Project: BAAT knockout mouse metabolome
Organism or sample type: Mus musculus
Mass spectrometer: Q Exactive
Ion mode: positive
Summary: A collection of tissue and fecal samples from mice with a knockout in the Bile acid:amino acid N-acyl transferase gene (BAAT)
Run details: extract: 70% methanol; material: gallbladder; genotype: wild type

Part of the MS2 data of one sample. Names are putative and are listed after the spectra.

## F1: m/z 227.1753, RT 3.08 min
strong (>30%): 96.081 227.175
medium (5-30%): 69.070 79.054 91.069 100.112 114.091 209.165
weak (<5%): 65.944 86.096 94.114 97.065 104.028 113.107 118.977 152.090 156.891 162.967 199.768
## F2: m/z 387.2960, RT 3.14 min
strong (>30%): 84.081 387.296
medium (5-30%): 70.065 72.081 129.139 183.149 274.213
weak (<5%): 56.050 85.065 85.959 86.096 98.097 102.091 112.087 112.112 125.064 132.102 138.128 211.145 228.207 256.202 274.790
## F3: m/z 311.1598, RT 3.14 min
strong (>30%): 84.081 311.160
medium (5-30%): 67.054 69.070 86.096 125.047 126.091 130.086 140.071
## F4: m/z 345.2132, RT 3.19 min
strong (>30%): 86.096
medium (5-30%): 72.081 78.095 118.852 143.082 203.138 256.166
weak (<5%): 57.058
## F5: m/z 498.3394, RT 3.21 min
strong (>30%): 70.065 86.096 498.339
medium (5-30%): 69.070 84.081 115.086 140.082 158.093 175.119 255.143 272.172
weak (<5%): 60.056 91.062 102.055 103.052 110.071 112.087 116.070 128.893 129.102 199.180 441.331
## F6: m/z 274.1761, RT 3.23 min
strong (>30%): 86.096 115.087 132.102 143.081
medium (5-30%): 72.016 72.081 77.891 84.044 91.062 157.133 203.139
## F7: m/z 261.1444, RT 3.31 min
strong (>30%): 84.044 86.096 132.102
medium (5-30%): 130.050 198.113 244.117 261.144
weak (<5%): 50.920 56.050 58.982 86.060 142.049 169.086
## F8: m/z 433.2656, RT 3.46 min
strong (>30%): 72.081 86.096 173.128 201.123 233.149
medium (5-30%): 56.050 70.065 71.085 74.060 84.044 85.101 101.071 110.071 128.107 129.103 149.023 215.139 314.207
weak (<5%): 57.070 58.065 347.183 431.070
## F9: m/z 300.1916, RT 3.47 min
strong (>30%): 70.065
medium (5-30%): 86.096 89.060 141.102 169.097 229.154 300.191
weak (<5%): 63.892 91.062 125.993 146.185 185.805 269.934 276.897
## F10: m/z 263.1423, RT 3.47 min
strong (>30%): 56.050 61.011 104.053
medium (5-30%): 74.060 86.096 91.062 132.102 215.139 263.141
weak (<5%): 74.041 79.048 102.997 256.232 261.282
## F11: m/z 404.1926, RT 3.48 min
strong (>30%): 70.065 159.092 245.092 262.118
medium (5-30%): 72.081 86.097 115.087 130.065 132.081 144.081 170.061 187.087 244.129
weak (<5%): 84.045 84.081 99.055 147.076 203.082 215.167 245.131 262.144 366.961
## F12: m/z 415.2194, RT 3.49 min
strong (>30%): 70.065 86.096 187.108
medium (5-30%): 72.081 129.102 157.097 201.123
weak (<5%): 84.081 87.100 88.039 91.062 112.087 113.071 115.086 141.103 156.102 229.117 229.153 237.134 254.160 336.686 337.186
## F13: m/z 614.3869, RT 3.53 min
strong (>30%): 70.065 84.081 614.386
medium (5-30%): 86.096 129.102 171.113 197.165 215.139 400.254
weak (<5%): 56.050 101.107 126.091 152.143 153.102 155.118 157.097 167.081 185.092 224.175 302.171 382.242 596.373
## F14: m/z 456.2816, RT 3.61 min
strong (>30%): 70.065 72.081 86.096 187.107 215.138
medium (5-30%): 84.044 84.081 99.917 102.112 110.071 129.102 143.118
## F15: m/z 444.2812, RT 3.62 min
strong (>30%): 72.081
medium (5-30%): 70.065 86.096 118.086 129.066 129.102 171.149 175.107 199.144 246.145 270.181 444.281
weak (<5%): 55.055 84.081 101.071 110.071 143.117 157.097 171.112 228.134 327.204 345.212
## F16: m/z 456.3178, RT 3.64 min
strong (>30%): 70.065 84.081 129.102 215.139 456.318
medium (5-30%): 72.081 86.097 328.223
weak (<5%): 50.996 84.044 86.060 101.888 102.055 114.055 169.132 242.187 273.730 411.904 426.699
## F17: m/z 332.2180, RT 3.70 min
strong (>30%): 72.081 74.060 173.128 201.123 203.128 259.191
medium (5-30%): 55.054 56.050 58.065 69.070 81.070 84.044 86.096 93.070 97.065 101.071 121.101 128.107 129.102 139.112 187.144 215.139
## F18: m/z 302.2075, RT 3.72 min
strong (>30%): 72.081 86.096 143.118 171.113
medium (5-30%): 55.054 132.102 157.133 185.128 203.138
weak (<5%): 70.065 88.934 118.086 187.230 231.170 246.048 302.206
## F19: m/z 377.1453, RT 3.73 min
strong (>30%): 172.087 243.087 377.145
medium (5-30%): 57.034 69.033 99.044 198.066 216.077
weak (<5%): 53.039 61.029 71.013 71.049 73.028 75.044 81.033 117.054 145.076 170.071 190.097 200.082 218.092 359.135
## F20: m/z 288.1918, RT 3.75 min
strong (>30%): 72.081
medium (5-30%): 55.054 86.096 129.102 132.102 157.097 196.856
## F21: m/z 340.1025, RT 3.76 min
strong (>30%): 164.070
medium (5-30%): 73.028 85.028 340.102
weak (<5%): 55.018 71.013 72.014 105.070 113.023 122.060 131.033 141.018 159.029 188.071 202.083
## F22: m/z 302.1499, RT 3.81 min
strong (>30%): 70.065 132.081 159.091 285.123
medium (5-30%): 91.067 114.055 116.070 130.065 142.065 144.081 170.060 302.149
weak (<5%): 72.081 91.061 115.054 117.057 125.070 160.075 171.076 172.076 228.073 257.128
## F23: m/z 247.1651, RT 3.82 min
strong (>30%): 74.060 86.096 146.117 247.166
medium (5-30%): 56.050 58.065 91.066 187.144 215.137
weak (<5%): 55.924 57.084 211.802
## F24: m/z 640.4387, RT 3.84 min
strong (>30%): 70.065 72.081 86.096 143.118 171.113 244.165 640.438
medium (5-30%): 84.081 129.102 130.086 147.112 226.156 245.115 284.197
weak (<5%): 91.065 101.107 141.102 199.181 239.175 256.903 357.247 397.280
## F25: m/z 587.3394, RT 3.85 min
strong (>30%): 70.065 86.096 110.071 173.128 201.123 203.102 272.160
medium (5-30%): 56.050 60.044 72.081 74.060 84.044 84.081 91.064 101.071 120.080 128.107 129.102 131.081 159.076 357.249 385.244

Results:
F1 (227.1753): Composition C12H23N2O2+; not identified further.
Annotated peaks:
- 69.070 C5H9+
- 79.054 C6H7+
- 86.096 C5H12N+
- 96.081 C6H10N+
- 97.065 C6H9O+
- 100.112 C6H14N+
- 113.107 C6H13N2+
- 114.091 C6H12NO+
- 209.165 C12H21N2O+ (H2O lost)
- 227.175 C12H23N2O2+ (precursor)
F2 (387.2960): Ion C19H39N4O4+, likely [M+H]+ of C19H38N4O4; structure open.
Annotated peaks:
- 70.065 C4H8N+
- 72.081 C4H10N+
- 84.081 C5H10N+
- 129.139 C7H17N2+
- 138.128 C9H16N+
- 183.149 C10H19N2O+
- 228.207 C12H26N3O+
- 274.213 C13H28N3O3+
- 387.296 C19H39N4O4+ (precursor)
F3 (311.1598): Ion C15H23N2O5+, likely [M+H]+ of C15H22N2O5; structure open. Likely class: Carboxylic acids and derivatives.
Annotated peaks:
- 67.054 C5H7+
- 69.070 C5H9+
- 84.081 C5H10N+
- 86.096 C5H12N+
- 125.047 C6H7NO2+•
- 126.091 C7H12NO+
- 130.086 C6H12NO2+
- 140.071 C7H10NO2+
- 311.160 C15H23N2O5+ (precursor)
F4 (345.2132): Ion C15H29N4O5+, likely [M+H]+ of C15H28N4O5; structure open.
Annotated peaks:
- 72.081 C4H10N+
- 86.096 C5H12N+
- 143.082 C6H11N2O2+
- 203.138 C9H19N2O3+
- 256.166 C12H22N3O3+ (C3H7NO2 lost)
Candidates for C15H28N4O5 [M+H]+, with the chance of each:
- CC(C)CC(NC(=O)C(C)NC(=O)C(C)N)C(=O)NC(C)C(=O)O (in silico) (13%)
- CCC(C)C(NC(=O)C(C)NC(=O)C(C)N)C(=O)NC(C)C(=O)O (in silico) (7%)
- something else (80%)
F5 (498.3394): Ion C23H44N7O5+, likely [M+H]+ of C23H43N7O5; structure open. Likely class: Polypeptides.
Annotated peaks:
- 69.070 C5H9+
- 70.065 C4H8N+
- 84.081 C5H10N+
- 86.096 C5H12N+
- 102.055 C4H8NO2+
- 110.071 C5H8N3+
- 112.087 C5H10N3+
- 115.086 C5H11N2O+
- 116.070 C5H10NO2+
- 129.102 C6H13N2O+
- 140.082 C6H10N3O+
- 158.093 C6H12N3O2+
- 175.119 C6H15N4O2+
- 199.180 C11H23N2O+
- 255.143 C9H17N7O2+•
- 498.339 C23H44N7O5+ (precursor)
Candidates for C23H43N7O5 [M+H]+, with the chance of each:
- CCC(C)C(N)C(=O)NC(C(=O)N1CCCC1C(=O)NC(CCCNC(=N)N)C(=O)O)C(C)CC (in silico) (6%)
- CCC(C)C(NC(=O)C(N)CC(C)C)C(=O)N1CCCC1C(=O)NC(CCCNC(=N)N)C(=O)O (in silico) (4%)
- CCC(C)C(N)C(=O)NC(CC(C)C)C(=O)N1CCCC1C(=O)NC(CCCNC(=N)N)C(=O)O (in silico) (4%)
- something else (86%)
F6 (274.1761): Ion C12H24N3O4+, likely [M+H]+ of C12H23N3O4; structure open.
Annotated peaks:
- 72.081 C4H10N+
- 84.044 C4H6NO+
- 86.096 C5H12N+
- 115.087 C5H11N2O+
- 132.102 C6H14NO2+
- 143.081 C6H11N2O2+
- 157.133 C8H17N2O+
- 203.139 C9H19N2O3+ (C3H5NO lost)
Candidates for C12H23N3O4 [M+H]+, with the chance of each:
- Ala-Ala-Leu, CC(C)CC(NC(=O)C(C)NC(=O)C(C)N)C(=O)O (19%)
- Ala-Ala-Ile, CCC(C)C(NC(=O)C(C)NC(=O)C(C)N)C(=O)O (14%)
- something else (67%)
F7 (261.1444): Putatively gamma-Glutamylleucine (C11H20N2O5, [M+H]+): CC(C)CC(NC(=O)CCC(N)C(=O)O)C(=O)O No standard was run, so an isomer is possible.
Annotated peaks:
- 56.050 C3H6N+
- 84.044 C4H6NO+
- 86.060 C4H8NO+
- 86.096 C5H12N+
- 130.050 C5H8NO3+
- 132.102 C6H14NO2+
- 142.049 C6H8NO3+
- 169.086 C9H13O3+ (C2H8N2O2 lost)
- 198.113 C10H16NO3+ (CH5NO2 lost)
- 244.117 C11H18NO5+ (NH3 lost)
- 261.144 C11H21N2O5+ (precursor)
F8 (433.2656): Ion C19H37N4O7+, likely [M+H]+ of C19H36N4O7; structure open.
Annotated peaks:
- 56.050 C3H6N+
- 57.070 C4H9+
- 58.065 C3H8N+
- 70.065 C4H8N+
- 71.085 C5H11+
- 72.081 C4H10N+
- 74.060 C3H8NO+
- 84.044 C4H6NO+
- 85.101 C6H13+
- 86.096 C5H12N+
- 101.071 C4H9N2O+
- 110.071 C5H8N3+
- 128.107 C7H14NO+
- 129.103 C6H13N2O+
- 149.023 C8H5O3+
- 173.128 C8H17N2O2+
- 201.123 C9H17N2O3+
- 215.139 C10H19N2O3+
- 233.149 C10H21N2O4+
- 314.207 C15H28N3O4+
Candidates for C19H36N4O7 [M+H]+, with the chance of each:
- CC(C)CC(NC(=O)C(NC(=O)C(N)C(C)O)C(C)C)C(=O)NC(C(=O)O)C(C)O (in silico) (8%)
- CCC(C)C(NC(=O)C(NC(=O)C(N)C(C)O)C(C)C)C(=O)NC(C(=O)O)C(C)O (in silico) (3%)
- something else (89%)
F9 (300.1916): Ion C14H26N3O4+, likely [M+H]+ of C14H25N3O4; structure open.
Annotated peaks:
- 70.065 C4H8N+
- 86.096 C5H12N+
- 141.102 C7H13N2O+
- 169.097 C8H13N2O2+
- 229.154 C11H21N2O3+ (C3H5NO lost)
- 300.191 C14H26N3O4+ (precursor)
Candidates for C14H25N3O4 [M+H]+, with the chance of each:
- Ala-Pro-Ile, CCC(C)C(NC(=O)C1CCCN1C(=O)C(C)N)C(=O)O (48%)
- Ala-Pro-Leu, CC(C)CC(NC(=O)C1CCCN1C(=O)C(C)N)C(=O)O (12%)
- something else (40%)
F10 (263.1423): Ion C11H23N2O3S+, likely [M+H]+ of C11H22N2O3S; structure open. Likely class: Carboxylic acids and derivatives.
Annotated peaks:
- 56.050 C3H6N+
- 61.011 C2H5S+
- 74.060 C3H8NO+
- 86.096 C5H12N+
- 104.053 C4H10NS+
- 132.102 C6H14NO2+
- 215.139 C10H19N2O3+ (CH4S lost)
- 263.141 C11H23N2O3S+ (precursor)
Candidates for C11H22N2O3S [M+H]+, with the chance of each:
- methionylisoleucine, CCC(C)C(NC(=O)C(N)CCSC)C(=O)O (30%)
- Met-Leu, CSCCC(N)C(=O)NC(CC(C)C)C(=O)O (17%)
- something else (53%)
F11 (404.1926): Ion C19H26N5O5+, likely [M+H]+ of C19H25N5O5; structure open. Likely class: Polypeptides.
Annotated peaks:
- 70.065 C4H8N+
- 72.081 C4H10N+
- 86.097 C5H12N+
- 115.087 C5H11N2O+
- 130.065 C9H8N+
- 132.081 C9H10N+
- 144.081 C10H10N+
- 147.076 C5H11N2O3+
- 159.092 C10H11N2+
- 170.061 C11H8NO+
- 187.087 C11H11N2O+
- 244.129 C10H18N3O4+
- 245.092 C13H13N2O3+
- 262.118 C13H16N3O3+
- 262.144 C15H20NO3+
Candidates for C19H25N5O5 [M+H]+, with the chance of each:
- CC(N)C(=O)NC(C)C(=O)NC(Cc1c[nH]c2ccccc12)C(=O)NCC(=O)O (in silico) (22%)
- something else (78%)
F12 (415.2194): Ion C18H31N4O7+, likely [M+H]+ of C18H30N4O7; structure open.
Annotated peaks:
- 70.065 C4H8N+
- 72.081 C4H10N+
- 86.096 C5H12N+
- 113.071 C5H9N2O+
- 129.102 C6H13N2O+
- 157.097 C7H13N2O2+
- 187.108 C8H15N2O3+
- 201.123 C9H17N2O3+
F13 (614.3869): Ion C28H52N7O8+, likely [M+H]+ of C28H51N7O8; structure open.
Annotated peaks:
- 70.065 C4H8N+
- 84.081 C5H10N+
- 86.096 C5H12N+
- 101.107 C5H13N2+
- 129.102 C6H13N2O+
- 153.102 C8H13N2O+
- 171.113 C8H15N2O2+
- 197.165 C11H21N2O+
- 215.139 C10H19N2O3+
- 382.242 C17H36NO8+
- 400.254 C18H34N5O5+
- 614.386 C28H52N7O8+ (precursor)
F14 (456.2816): Composition C21H38N5O6+; not identified further.
Annotated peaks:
- 70.065 C4H8N+
- 72.081 C4H10N+
- 84.044 C4H6NO+
- 84.081 C5H10N+
- 86.096 C5H12N+
- 110.071 C5H8N3+
- 129.102 C6H13N2O+
- 143.118 C7H15N2O+
- 187.107 C8H15N2O3+
F15 (444.2812): Ion C20H38N5O6+, likely [M+H]+ of C20H37N5O6; structure open.
Annotated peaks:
- 70.065 C4H8N+
- 72.081 C4H10N+
- 86.096 C5H12N+
- 118.086 C5H12NO2+
- 129.066 C5H9N2O2+
- 129.102 C6H13N2O+
- 171.149 C9H19N2O+
- 175.107 C7H15N2O3+
- 199.144 C10H19N2O2+
- 246.145 C10H20N3O4+
- 270.181 C13H24N3O3+
- 444.281 C20H38N5O6+ (precursor)
Candidates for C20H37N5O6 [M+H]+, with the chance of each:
- CC(NC(=O)C(NC(=O)C(N)C(C)C)C(C)C)C(=O)NCC(=O)NC(C(=O)O)C(C)C (in silico) (21%)
- something else (79%)
F16 (456.3178): Ion C22H42N5O5+, likely [M+H]+ of C22H41N5O5; structure open.
Annotated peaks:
- 70.065 C4H8N+
- 72.081 C4H10N+
- 84.081 C5H10N+
- 86.097 C5H12N+
- 114.055 C5H8NO2+
- 129.102 C6H13N2O+
- 169.132 C9H17N2O+
- 215.139 C10H19N2O3+
- 242.187 C12H24N3O2+
- 328.223 C16H30N3O4+
- 456.318 C22H42N5O5+ (precursor)
F17 (332.2180): Ion C15H30N3O5+, likely [M+H]+ of C15H29N3O5; structure open.
Annotated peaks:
- 55.054 C4H7+
- 56.050 C3H6N+
- 58.065 C3H8N+
- 69.070 C5H9+
- 72.081 C4H10N+
- 74.060 C3H8NO+
- 81.070 C6H9+
- 84.044 C4H6NO+
- 86.096 C5H12N+
- 93.070 C7H9+
- 97.065 C6H9O+
- 101.071 C4H9N2O+
- 121.101 C9H13+
- 128.107 C7H14NO+
- 129.102 C6H13N2O+
- 139.112 C9H15O+
- 173.128 C8H17N2O2+
- 187.144 C9H19N2O2+
- 201.123 C9H17N2O3+
- 203.128 C10H19O4+
- 215.139 C10H19N2O3+
- 259.191 C14H27O4+ (CH3N3O lost)
Candidates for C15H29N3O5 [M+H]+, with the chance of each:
- Thr-Val-Ile, CCC(C)C(NC(=O)C(NC(=O)C(N)C(C)O)C(C)C)C(=O)O (21%)
- Thr-Val-Leu, CC(C)CC(NC(=O)C(NC(=O)C(N)C(C)O)C(C)C)C(=O)O (17%)
- something else (62%)
F18 (302.2075): Ion C14H28N3O4+, likely [M+H]+ of C14H27N3O4; structure open.
Annotated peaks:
- 55.054 C4H7+
- 72.081 C4H10N+
- 86.096 C5H12N+
- 132.102 C6H14NO2+
- 143.118 C7H15N2O+
- 157.133 C8H17N2O+
- 171.113 C8H15N2O2+
- 185.128 C9H17N2O2+
- 203.138 C9H19N2O3+ (C5H9NO lost)
- 302.206 C14H28N3O4+ (precursor)
Candidates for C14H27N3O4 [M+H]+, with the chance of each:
- Ala-Val-Ile, CCC(C)C(NC(=O)C(NC(=O)C(C)N)C(C)C)C(=O)O (17%)
- Ala-Val-Leu, CC(C)CC(NC(=O)C(NC(=O)C(C)N)C(C)C)C(=O)O (12%)
- something else (71%)
F19 (377.1453): Level 2: Riboflavin | C17H20N4O6 | [M+H]+ | Cc1cc2nc3c(=O)[nH]c(=O)nc-3n(CC(O)C(O)C(O)CO)c2cc1C.
Annotated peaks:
- 53.039 C4H5+
- 57.034 C3H5O+
- 61.029 C2H5O2+
- 69.033 C4H5O+
- 71.013 C3H3O2+
- 71.049 C4H7O+
- 73.028 C3H5O2+
- 75.044 C3H7O2+
- 81.033 C5H5O+
- 99.044 C5H7O2+
- 117.054 C5H9O3+
- 172.087 C10H10N3+
- 190.097 C10H12N3O+
- 198.066 C11H8N3O+
- 200.082 C11H10N3O+
- 216.077 C11H10N3O2+
- 243.087 C12H11N4O2+ (piece *n1c2nc(=O)[nH]c(=O)c-2nc2cc(C)c(C)cc21)
- 359.135 C17H19N4O5+ (H2O lost)
- 377.145 C17H21N4O6+ (precursor)
F20 (288.1918): Ion C13H26N3O4+, likely [M+H]+ of C13H25N3O4; structure open.
Annotated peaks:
- 55.054 C4H7+
- 72.081 C4H10N+
- 86.096 C5H12N+
- 129.102 C6H13N2O+
- 132.102 C6H14NO2+
- 157.097 C7H13N2O2+
Candidates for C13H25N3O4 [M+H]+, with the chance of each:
- Val-Gly-Ile, CCC(C)C(NC(=O)CNC(=O)C(N)C(C)C)C(=O)O (36%)
- Val-Gly-Leu, CC(C)CC(NC(=O)CNC(=O)C(N)C(C)C)C(=O)O (9%)
- something else (55%)
F21 (340.1025): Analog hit: Acetaminophen glucuronide | CC(=O)Nc1ccc(OC2OC(C(=O)O)C(O)C(O)C2O)cc1 | [M+H]+ | delta +12.0000 | +C. Ion C15H18NO8+, neutral C15H17NO8. The formula is firmer than the structure.
Annotated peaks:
- 55.018 C3H3O+
- 71.013 C3H3O2+
- 73.028 C3H5O2+
- 85.028 C4H5O2+
- 113.023 C5H5O3+
- 122.060 C7H8NO+
- 141.018 C6H5O4+
- 164.070 C9H10NO2+
- 340.102 C15H18NO8+ (precursor)
F22 (302.1499): [M+H]+ of C16H19N3O3. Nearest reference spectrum trp-pro, N1(C(=O)C(N)Cc2c[nH]c3ccccc23)CCCC1C(=O)O; the fit is partial, so an isomer is as likely.
Annotated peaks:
- 132.081 C9H10N+
- 144.081 C10H10N+
- 159.091 C10H11N2+
- 170.060 C11H8NO+
- 257.128 C15H17N2O2+ (CH3NO lost)
- 285.123 C16H17N2O3+ (NH3 lost)
- 302.149 C16H20N3O3+ (precursor)
F23 (247.1651): Ion C11H23N2O4+, likely [M+H]+ of C11H22N2O4; structure open.
Annotated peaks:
- 56.050 C3H6N+
- 58.065 C3H8N+
- 74.060 C3H8NO+
- 86.096 C5H12N+
- 146.117 C7H16NO2+
- 187.144 C9H19N2O2+ (C2H4O2 lost)
- 247.166 C11H23N2O4+ (precursor)
Candidates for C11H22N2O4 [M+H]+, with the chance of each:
- COC(=O)C(CC(C)C)NC(=O)C(N)C(C)O (in silico) (10%)
- CCC(C)C(NC(=O)C(N)C(C)O)C(=O)OC (in silico) (3%)
- something else (87%)
F24 (640.4387): Ion C31H58N7O7+, likely [M+H]+ of C31H57N7O7; structure open.
Annotated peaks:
- 70.065 C4H8N+
- 72.081 C4H10N+
- 84.081 C5H10N+
- 86.096 C5H12N+
- 129.102 C6H13N2O+
- 130.086 C6H12NO2+
- 141.102 C7H13N2O+
- 143.118 C7H15N2O+
- 147.112 C6H15N2O2+
- 171.113 C8H15N2O2+
- 199.181 C11H23N2O+
- 226.156 C11H20N3O2+
- 239.175 C13H23N2O2+
- 244.165 C11H22N3O3+
- 284.197 C14H26N3O3+
- 640.438 C31H58N7O7+ (precursor)
F25 (587.3394): Ion C26H47N6O9+, likely [M+H]+ of C26H46N6O9; structure open.
Annotated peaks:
- 56.050 C3H6N+
- 60.044 C2H6NO+
- 70.065 C4H8N+
- 72.081 C4H10N+
- 74.060 C3H8NO+
- 84.044 C4H6NO+
- 84.081 C5H10N+
- 86.096 C5H12N+
- 101.071 C4H9N2O+
- 110.071 C5H8N3+
- 120.080 C8H10N+
- 128.107 C7H14NO+
- 129.102 C6H13N2O+
- 131.081 C5H11N2O2+
- 159.076 C6H11N2O3+
- 173.128 C8H17N2O2+
- 201.123 C9H17N2O3+
- 203.102 C8H15N2O4+
- 272.160 C12H22N3O4+
- 357.249 C17H33N4O4+
